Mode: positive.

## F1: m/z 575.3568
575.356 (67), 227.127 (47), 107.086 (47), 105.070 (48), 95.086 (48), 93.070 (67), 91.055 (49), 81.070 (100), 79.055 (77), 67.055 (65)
Ion formula C33H51O8+; adduct and structure open. Confidence 0.93. Energy setting: 27.5.
Fragment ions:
67.055 C5H7+
79.055 C6H7+
81.070 C6H9+
91.055 C7H7+
93.070 C7H9+
95.086 C7H11+
105.070 C8H9+
107.086 C8H11+
227.127 C12H19O4+
575.356 precursor

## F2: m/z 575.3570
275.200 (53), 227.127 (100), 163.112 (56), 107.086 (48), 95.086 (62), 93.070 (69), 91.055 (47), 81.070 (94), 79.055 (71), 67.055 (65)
Ion formula C33H51O8+; adduct and structure open. Confidence 0.93. Energy setting: 27.5.
Fragment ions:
67.055 C5H7+
79.055 C6H7+
81.070 C6H9+
91.055 C7H7+
93.070 C7H9+
95.086 C7H11+
107.086 C8H11+
163.112 C11H15O+
227.127 C12H19O4+
275.200 C18H27O2+

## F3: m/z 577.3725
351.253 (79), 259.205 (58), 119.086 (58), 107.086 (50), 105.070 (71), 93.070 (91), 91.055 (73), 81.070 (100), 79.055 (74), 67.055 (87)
Ion formula C33H53O8+; adduct and structure open. Confidence 0.96. Energy setting: 27.5.
Fragment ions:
67.055 C5H7+
79.055 C6H7+
81.070 C6H9+
91.055 C7H7+
93.070 C7H9+
105.070 C8H9+
107.086 C8H11+
119.086 C9H11+
259.205 C18H27O+
351.253 C21H35O4+

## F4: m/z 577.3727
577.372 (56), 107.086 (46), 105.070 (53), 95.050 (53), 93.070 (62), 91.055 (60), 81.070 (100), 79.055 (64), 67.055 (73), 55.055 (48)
Ion formula C33H53O8+; adduct and structure open. Confidence 0.96. Energy setting: 27.5.
Fragment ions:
55.055 C4H7+
67.055 C5H7+
79.055 C6H7+
81.070 C6H9+
91.055 C7H7+
93.070 C7H9+
95.050 C6H7O+
105.070 C8H9+
107.086 C8H11+
577.372 precursor

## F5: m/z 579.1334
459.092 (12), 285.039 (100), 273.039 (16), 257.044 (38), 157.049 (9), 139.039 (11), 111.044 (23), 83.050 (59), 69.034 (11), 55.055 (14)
Likely formula C26H26O15 ([M+H]+, ion C26H27O15+). Likely class: Benzopyrans. Confidence 0.92. Energy setting: 27.5.
Fragment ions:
55.055 C4H7+
69.034 C4H5O+
83.050 C5H7O+
111.044 C6H7O2+
139.039 C7H7O3+
157.049 C7H9O4+
257.044 C14H9O5+
273.039 C14H9O6+
285.039 C15H9O6+
459.092 C22H19O11+
Ranked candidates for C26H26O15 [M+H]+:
O=C(OC1C(c2c(O)cc3oc4cc(O)c(O)cc4c(=O)c3c2O)OC(CO)C(O)C1O)C1=CC(O)C(O)C(O)C1 (in silico) (19%)
something else (81%)

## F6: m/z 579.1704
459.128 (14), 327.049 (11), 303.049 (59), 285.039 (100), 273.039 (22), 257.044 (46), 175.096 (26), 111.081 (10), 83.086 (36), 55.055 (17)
Likely formula C27H30O14 ([M+H]+, ion C27H31O14+). Confidence 0.98. Energy setting: 27.5.
Fragment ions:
55.055 C4H7+
83.086 C6H11+
111.081 C7H11O+
175.096 C8H15O4+
257.044 C14H9O5+
273.039 C14H9O6+
285.039 C15H9O6+
303.049 C15H11O7+
459.128 C23H23O10+
Ranked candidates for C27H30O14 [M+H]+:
O=C(O)CCCCCCC(=O)OC1C(c2c(O)cc3oc4cc(O)c(O)cc4c(=O)c3c2O)OC(CO)C(O)C1O (in silico) (13%)
something else (87%)

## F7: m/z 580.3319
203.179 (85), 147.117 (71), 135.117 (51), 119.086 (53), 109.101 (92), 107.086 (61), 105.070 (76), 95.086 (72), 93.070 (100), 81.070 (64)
Likely formula C27H46O12 ([M+NH4]+, ion C27H50NO12+). Likely class: Prenol lipids. Confidence 0.98. Energy setting: 27.5.
Fragment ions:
81.070 C6H9+
93.070 C7H9+
95.086 C7H11+
105.070 C8H9+
107.086 C8H11+
109.101 C8H13+
119.086 C9H11+
135.117 C10H15+
147.117 C11H15+
203.179 C15H23+

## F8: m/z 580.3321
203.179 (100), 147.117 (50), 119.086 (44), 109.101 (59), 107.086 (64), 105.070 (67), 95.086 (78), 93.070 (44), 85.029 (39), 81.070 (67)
Likely formula C27H46O12 ([M+NH4]+, ion C27H50NO12+). Likely class: Prenol lipids. Confidence 0.98. Energy setting: 27.5.
Fragment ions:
81.070 C6H9+
85.029 C4H5O2+
93.070 C7H9+
95.086 C7H11+
105.070 C8H9+
107.086 C8H11+
109.101 C8H13+
119.086 C9H11+
147.117 C11H15+
203.179 C15H23+

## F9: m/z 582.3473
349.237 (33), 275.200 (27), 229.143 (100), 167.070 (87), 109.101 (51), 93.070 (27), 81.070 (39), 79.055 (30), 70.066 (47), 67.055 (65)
Ion formula C27H52NO12+; adduct and structure open. Confidence 0.96. Energy setting: 27.5.
Fragment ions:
67.055 C5H7+
79.055 C6H7+
81.070 C6H9+
93.070 C7H9+
109.101 C8H13+
167.070 C9H11O3+
229.143 C12H21O4+
275.200 C18H27O2+

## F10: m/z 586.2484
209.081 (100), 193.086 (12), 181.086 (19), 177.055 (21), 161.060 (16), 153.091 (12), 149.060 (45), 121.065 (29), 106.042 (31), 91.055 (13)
Ion formula C27H40NO13+; adduct and structure open. Confidence 1.00. Energy setting: 27.5.
Fragment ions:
91.055 C7H7+
106.042 C7H6O+•
121.065 C8H9O+
149.060 C9H9O2+
153.091 C9H13O2+
161.060 C10H9O2+
177.055 C10H9O3+
181.086 C10H13O3+
193.086 C11H13O3+
209.081 C11H13O4+

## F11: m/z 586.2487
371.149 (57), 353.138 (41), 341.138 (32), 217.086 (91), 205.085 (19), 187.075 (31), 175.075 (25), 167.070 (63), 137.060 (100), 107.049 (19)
Ion formula C27H40NO13+; adduct and structure open. Likely class: Lignan glycosides. Confidence 1.00. Energy setting: 27.5.
Fragment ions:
107.049 C7H7O+
137.060 C8H9O2+
167.070 C9H11O3+
175.075 C11H11O2+
187.075 C12H11O2+
217.086 C13H13O3+

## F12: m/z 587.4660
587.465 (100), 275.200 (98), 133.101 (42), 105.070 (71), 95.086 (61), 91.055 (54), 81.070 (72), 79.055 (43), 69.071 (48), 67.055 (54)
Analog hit: DG 36:6 | [M+H]+ | delta -26.0157 | -C2H2. 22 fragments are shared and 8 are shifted. Formula C37H62O5, [M+H]+. Treat the relationship as a lead only. Energy setting: 27.5.
Fragment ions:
67.055 C5H7+
69.071 C5H9+
79.055 C6H7+
81.070 C6H9+
91.055 C7H7+
95.086 C7H11+
105.070 C8H9+
133.101 C10H13+
587.465 precursor

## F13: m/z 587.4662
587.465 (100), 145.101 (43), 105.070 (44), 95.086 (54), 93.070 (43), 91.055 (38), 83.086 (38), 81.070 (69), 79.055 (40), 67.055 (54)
Ion formula C37H63O5+; adduct and structure open. Confidence 0.95. Energy setting: 27.5.
Fragment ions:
67.055 C5H7+
79.055 C6H7+
81.070 C6H9+
83.086 C6H11+
91.055 C7H7+
93.070 C7H9+
95.086 C7H11+
105.070 C8H9+
145.101 C11H13+
587.465 precursor

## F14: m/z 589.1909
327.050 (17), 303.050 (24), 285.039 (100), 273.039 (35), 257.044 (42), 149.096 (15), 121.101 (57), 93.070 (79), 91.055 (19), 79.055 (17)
Likely formula C29H32O13 ([M+H]+, ion C29H33O13+). Confidence 0.98. Energy setting: 27.5.
Fragment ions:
79.055 C6H7+
91.055 C7H7+
93.070 C7H9+
121.101 C9H13+
149.096 C10H13O+
257.044 C14H9O5+
273.039 C14H9O6+
285.039 C15H9O6+
303.050 C15H11O7+
327.050 C17H11O7+

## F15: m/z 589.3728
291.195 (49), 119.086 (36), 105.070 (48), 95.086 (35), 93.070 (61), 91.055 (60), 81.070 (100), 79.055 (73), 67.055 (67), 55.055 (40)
Ion formula C34H53O8+; adduct and structure open. Confidence 0.95. Energy setting: 27.5.
Fragment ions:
55.055 C4H7+
67.055 C5H7+
79.055 C6H7+
81.070 C6H9+
91.055 C7H7+
93.070 C7H9+
95.086 C7H11+
105.070 C8H9+
119.086 C9H11+
291.195 C18H27O3+

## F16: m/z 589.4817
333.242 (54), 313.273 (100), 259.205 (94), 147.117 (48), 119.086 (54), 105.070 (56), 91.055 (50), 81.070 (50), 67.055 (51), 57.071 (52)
Likely formula C37H64O5 ([M+H]+, ion C37H65O5+). Likely class: Glycerolipids. Confidence 0.92. Energy setting: 27.5.
Fragment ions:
57.071 C4H9+
67.055 C5H7+
81.070 C6H9+
91.055 C7H7+
105.070 C8H9+
119.086 C9H11+
147.117 C11H15+
259.205 C18H27O+
313.273 C19H37O3+
333.242 C21H33O3+

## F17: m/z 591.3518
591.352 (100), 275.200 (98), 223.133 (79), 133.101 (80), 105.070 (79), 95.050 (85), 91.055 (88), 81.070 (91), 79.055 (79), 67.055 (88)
Ion formula C33H51O9+; adduct and structure open. Confidence 0.93. Energy setting: 27.5.
Fragment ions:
67.055 C5H7+
79.055 C6H7+
81.070 C6H9+
91.055 C7H7+
95.050 C6H7O+
105.070 C8H9+
133.101 C10H13+
223.133 C13H19O3+
275.200 C18H27O2+
591.352 precursor

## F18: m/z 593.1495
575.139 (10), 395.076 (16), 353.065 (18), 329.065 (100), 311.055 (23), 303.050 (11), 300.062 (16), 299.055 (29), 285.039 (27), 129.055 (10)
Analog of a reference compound (O=c1cc(-c2ccc(O)c(O)c2)oc2c(C3OC(CO)C(O)C(O)C3OC3OC(CO)C(O)C(O)C3O)c(O)cc(O)c12); mass difference -18.0106, -H2O. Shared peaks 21, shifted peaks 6. That gives C27H29O15+. The link is tentative. Energy setting: 27.5.
Fragment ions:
285.039 C15H9O6+
299.055 C16H11O6+
303.050 C15H11O7+
311.055 C17H11O6+
329.065 C17H13O7+
353.065 C19H13O7+
395.076 C21H15O8+

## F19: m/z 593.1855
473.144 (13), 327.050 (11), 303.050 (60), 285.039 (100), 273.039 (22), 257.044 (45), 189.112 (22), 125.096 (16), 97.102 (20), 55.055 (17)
Ion formula C28H33O14+; adduct and structure open. Confidence 0.98. Energy setting: 27.5.
Fragment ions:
55.055 C4H7+
97.102 C7H13+
125.096 C8H13O+
189.112 C9H17O4+
257.044 C14H9O5+
273.039 C14H9O6+
285.039 C15H9O6+
303.050 C15H11O7+
327.050 C17H11O7+
473.144 C24H25O10+

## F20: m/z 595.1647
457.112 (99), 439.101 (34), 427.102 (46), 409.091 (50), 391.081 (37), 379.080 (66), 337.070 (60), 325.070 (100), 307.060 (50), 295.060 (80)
C27H30O15, seen as [M+H]+. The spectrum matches Vicenin 2, O=c1cc(-c2ccc(O)cc2)oc2c(C3OC(CO)C(O)C(O)C3O)c(O)c(C3OC(CO)C(O)C(O)C3O)c(O)c12 (MSI level 2). The isomer 5,7-dihydroxy-3-(4-hydroxyphenyl)-6,8-bis[3,4,5-trihydroxy-6-(hydroxymethyl)oxan-2-yl]chromen-4-one (O=c1c(-c2ccc(O)cc2)coc2c(C3OC(CO)C(O)C(O)C3O)c(O)c(C3OC(CO)C(O)C(O)C3O)c(O)c12) fits about as well. (Flavonoids). Energy setting: 27.5.
Fragment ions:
295.060 C17H11O5+
427.102 C22H19O9+
457.112 C23H21O10+

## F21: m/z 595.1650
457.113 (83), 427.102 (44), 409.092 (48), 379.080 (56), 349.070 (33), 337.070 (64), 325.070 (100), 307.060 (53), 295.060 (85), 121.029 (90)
[M+H]+ of Vicenin 2 (C27H30O15); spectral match. O=c1cc(-c2ccc(O)cc2)oc2c(C3OC(CO)C(O)C(O)C3O)c(O)c(C3OC(CO)C(O)C(O)C3O)c(O)c12 Could also be 5,7-dihydroxy-3-(4-hydroxyphenyl)-6,8-bis[3,4,5-trihydroxy-6-(hydroxymethyl)oxan-2-yl]chromen-4-one (O=c1c(-c2ccc(O)cc2)coc2c(C3OC(CO)C(O)C(O)C3O)c(O)c(C3OC(CO)C(O)C(O)C3O)c(O)c12). Class: Phenylpropanoids and polyketides > Flavonoids. Energy setting: 27.5.
Fragment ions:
121.029 C7H5O2+
295.060 C17H11O5+
307.060 C18H11O5+
325.070 C18H13O6+
337.070 C19H13O6+
427.102 C22H19O9+
457.113 C23H21O10+

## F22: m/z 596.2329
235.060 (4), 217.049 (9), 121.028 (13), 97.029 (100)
Likely formula C28H34O13 ([M+NH4]+, ion C28H38NO13+). Likely class: Organooxygen compounds. Confidence 0.95. Energy setting: 27.5.
Fragment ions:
97.029 C5H5O2+
121.028 C7H5O2+
217.049 C12H9O4+
235.060 C12H11O5+
Ranked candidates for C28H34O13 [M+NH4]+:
C=CCc1ccc(OC2OC(COC3OCC(O)(COC(=O)c4ccc(O)cc4)C3O)C(O)C(O)C2O)c(OC)c1 (in silico) (18%)
something else (82%)

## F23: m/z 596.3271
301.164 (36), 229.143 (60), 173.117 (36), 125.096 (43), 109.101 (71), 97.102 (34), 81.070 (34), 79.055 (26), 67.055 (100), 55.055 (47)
Likely formula C27H46O13 ([M+NH4]+, ion C27H50NO13+). Confidence 0.93. Energy setting: 27.5.
Fragment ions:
55.055 C4H7+
67.055 C5H7+
79.055 C6H7+
81.070 C6H9+
97.102 C7H13+
109.101 C8H13+
125.096 C8H13O+
173.117 C9H17O3+
229.143 C12H21O4+
301.164 C15H25O6+

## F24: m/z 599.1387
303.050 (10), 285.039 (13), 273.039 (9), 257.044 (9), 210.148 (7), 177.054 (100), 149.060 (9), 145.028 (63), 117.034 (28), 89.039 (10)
Likely formula C29H26O14 ([M+H]+, ion C29H27O14+). Likely class: Benzopyrans. Confidence 0.97. Energy setting: 27.5.
Fragment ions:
89.039 C7H5+
117.034 C8H5O+
145.028 C9H5O2+
149.060 C9H9O2+
177.054 C10H9O3+
257.044 C14H9O5+
273.039 C14H9O6+
285.039 C15H9O6+
303.050 C15H11O7+

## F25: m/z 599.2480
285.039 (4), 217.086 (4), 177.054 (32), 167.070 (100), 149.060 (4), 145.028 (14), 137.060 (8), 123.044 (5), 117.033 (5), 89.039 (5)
Ion formula C32H39O11+; adduct and structure open. Confidence 0.93. Energy setting: 27.5.
Fragment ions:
89.039 C7H5+
117.033 C8H5O+
123.044 C7H7O2+
137.060 C8H9O2+
145.028 C9H5O2+
149.060 C9H9O2+
167.070 C9H11O3+
177.054 C10H9O3+
217.086 C13H13O3+
285.039 C15H9O6+

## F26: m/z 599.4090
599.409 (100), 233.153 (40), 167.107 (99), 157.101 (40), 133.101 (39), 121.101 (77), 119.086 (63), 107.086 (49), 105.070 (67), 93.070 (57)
Ion formula C40H55O4+; adduct and structure open. Likely class: Prenol lipids. Confidence 0.91. Energy setting: 27.5.
Fragment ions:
93.070 C7H9+
105.070 C8H9+
107.086 C8H11+
119.086 C9H11+
121.101 C9H13+
133.101 C10H13+
157.101 C12H13+
167.107 C10H15O2+
233.153 C15H21O2+
599.409 precursor

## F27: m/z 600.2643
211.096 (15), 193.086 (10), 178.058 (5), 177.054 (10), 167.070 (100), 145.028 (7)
Likely formula C28H38O13 ([M+NH4]+, ion C28H42NO13+). Confidence 0.96. Energy setting: 27.5.
Fragment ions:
145.028 C9H5O2+
167.070 C9H11O3+
177.054 C10H9O3+
193.086 C11H13O3+
211.096 C11H15O4+
Ranked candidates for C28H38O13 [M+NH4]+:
COc1cc(C=CCO)cc(OC)c1OC(CO)Cc1cc(OC)c(OC2OC(CO)C(O)C(O)C2O)c(OC)c1 (in silico) (7%)
COc1cc(CC(COC2OC(CO)C(O)C(O)C2O)Oc2c(OC)cc(C=CCO)cc2OC)cc(OC)c1O (in silico) (4%)
something else (89%)

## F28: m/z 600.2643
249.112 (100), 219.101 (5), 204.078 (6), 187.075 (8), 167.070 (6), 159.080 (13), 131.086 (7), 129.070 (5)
Likely formula C28H38O13 ([M+NH4]+, ion C28H42NO13+). Likely class: Lignan glycosides. Confidence 0.99. Energy setting: 27.5.
Fragment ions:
129.070 C10H9+
131.086 C10H11+
159.080 C11H11O+
167.070 C9H11O3+
187.075 C12H11O2+
219.101 C13H15O3+
249.112 C14H17O4+
Ranked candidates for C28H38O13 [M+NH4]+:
Lyoniresinol 9'-glucoside, COc1cc(C2c3c(cc(OC)c(O)c3OC)CC(CO)C2COC2OC(CO)C(O)C(O)C2O)cc(OC)c1O (26%)
Lyoniresinol 9-glucoside, COc1cc(C2c3c(cc(OC)c(O)c3OC)CC(COC3OC(CO)C(O)C(O)C3O)C2CO)cc(OC)c1O (7%)
something else (67%)

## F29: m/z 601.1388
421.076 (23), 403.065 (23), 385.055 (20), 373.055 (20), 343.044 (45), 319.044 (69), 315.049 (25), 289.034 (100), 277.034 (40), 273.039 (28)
Likely formula C25H28O17 ([M+H]+, ion C25H29O17+). Likely class: Benzopyrans. Confidence 0.99. Energy setting: 27.5.
Fragment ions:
277.034 C13H9O7+
289.034 C14H9O7+
315.049 C16H11O7+
319.044 C15H11O8+
343.044 C17H11O8+
373.055 C18H13O9+
403.065 C19H15O10+
421.076 C19H17O11+

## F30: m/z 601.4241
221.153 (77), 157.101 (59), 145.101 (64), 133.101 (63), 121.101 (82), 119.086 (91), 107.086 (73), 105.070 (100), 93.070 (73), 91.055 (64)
Ion formula C40H57O4+; adduct and structure open. Likely class: Prenol lipids. Confidence 0.99. Energy setting: 27.5.
Fragment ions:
91.055 C7H7+
93.070 C7H9+
105.070 C8H9+
107.086 C8H11+
119.086 C9H11+
121.101 C9H13+
133.101 C10H13+
145.101 C11H13+
157.101 C12H13+
221.153 C14H21O2+

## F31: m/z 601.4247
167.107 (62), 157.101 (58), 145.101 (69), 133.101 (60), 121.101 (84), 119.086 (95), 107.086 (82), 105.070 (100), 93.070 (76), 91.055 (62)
Ion formula C40H57O4+; adduct and structure open. Likely class: Prenol lipids. Confidence 0.99. Energy setting: 27.5.
Fragment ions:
91.055 C7H7+
93.070 C7H9+
105.070 C8H9+
107.086 C8H11+
119.086 C9H11+
121.101 C9H13+
133.101 C10H13+
145.101 C11H13+
157.101 C12H13+
167.107 C10H15O2+

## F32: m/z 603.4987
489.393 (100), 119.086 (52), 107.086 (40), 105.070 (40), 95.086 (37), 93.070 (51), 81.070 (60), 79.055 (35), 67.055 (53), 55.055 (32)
Ion formula C38H67O5+; adduct and structure open. Confidence 0.90. Energy setting: 27.5.
Fragment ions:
55.055 C4H7+
67.055 C5H7+
79.055 C6H7+
81.070 C6H9+
93.070 C7H9+
95.086 C7H11+
105.070 C8H9+
107.086 C8H11+
119.086 C9H11+
489.393 C31H53O4+

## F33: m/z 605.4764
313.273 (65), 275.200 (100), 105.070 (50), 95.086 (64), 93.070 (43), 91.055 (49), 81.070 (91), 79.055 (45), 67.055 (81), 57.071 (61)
Ion formula C37H65O6+; adduct and structure open. Confidence 0.94. Energy setting: 27.5.
Fragment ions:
57.071 C4H9+
67.055 C5H7+
79.055 C6H7+
81.070 C6H9+
91.055 C7H7+
93.070 C7H9+
95.086 C7H11+
105.070 C8H9+
275.200 C18H27O2+
313.273 C19H37O3+

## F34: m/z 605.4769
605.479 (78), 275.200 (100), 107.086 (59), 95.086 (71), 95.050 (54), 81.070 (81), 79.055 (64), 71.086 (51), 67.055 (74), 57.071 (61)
Ion formula C37H65O6+; adduct and structure open. Confidence 0.94. Energy setting: 27.5.
Fragment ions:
57.071 C4H9+
67.055 C5H7+
71.086 C5H11+
79.055 C6H7+
81.070 C6H9+
95.050 C6H7O+
95.086 C7H11+
107.086 C8H11+
275.200 C18H27O2+
605.479 precursor

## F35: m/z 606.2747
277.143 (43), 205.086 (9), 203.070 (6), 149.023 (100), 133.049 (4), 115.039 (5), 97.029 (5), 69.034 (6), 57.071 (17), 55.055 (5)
Likely formula C27H40O14 ([M+NH4]+, ion C27H44NO14+). Confidence 0.98. Energy setting: 27.5.
Fragment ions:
55.055 C4H7+
57.071 C4H9+
69.034 C4H5O+
97.029 C5H5O2+
115.039 C5H7O3+
133.049 C5H9O4+
149.023 C8H5O3+
203.070 C12H11O3+
205.086 C12H13O3+
277.143 C16H21O4+

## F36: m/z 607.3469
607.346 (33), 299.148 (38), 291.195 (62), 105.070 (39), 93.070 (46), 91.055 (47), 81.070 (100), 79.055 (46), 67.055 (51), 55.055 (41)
Ion formula C33H51O10+; adduct and structure open. Confidence 0.95. Energy setting: 27.5.
Fragment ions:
55.055 C4H7+
67.055 C5H7+
79.055 C6H7+
81.070 C6H9+
91.055 C7H7+
93.070 C7H9+
105.070 C8H9+
291.195 C18H27O3+
299.148 C15H23O6+
607.346 precursor

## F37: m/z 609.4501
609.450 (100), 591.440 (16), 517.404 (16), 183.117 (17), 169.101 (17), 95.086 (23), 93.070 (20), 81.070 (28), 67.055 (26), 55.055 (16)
Ion formula C39H61O5+; adduct and structure open. Confidence 0.95. Energy setting: 27.5.
Fragment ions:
55.055 C4H7+
67.055 C5H7+
81.070 C6H9+
93.070 C7H9+
95.086 C7H11+
169.101 C13H13+
183.117 C14H15+
517.404 C36H53O2+ (C3H8O3 lost)
591.440 C39H59O4+ (H2O lost)
609.450 precursor

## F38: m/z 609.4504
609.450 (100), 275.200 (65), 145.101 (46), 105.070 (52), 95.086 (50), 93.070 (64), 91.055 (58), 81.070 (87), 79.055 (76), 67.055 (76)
Ion formula C39H61O5+; adduct and structure open. Confidence 0.93. Energy setting: 27.5.
Fragment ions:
67.055 C5H7+
79.055 C6H7+
81.070 C6H9+
91.055 C7H7+
93.070 C7H9+
95.086 C7H11+
105.070 C8H9+
145.101 C11H13+
275.200 C18H27O2+
609.450 precursor

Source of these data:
Species named by the depositors: Bombax ceiba
Acquired on: Q Exactive
Dataset: Reference metabolome of Bombax ceiba, several tissues, redundant spectra removed
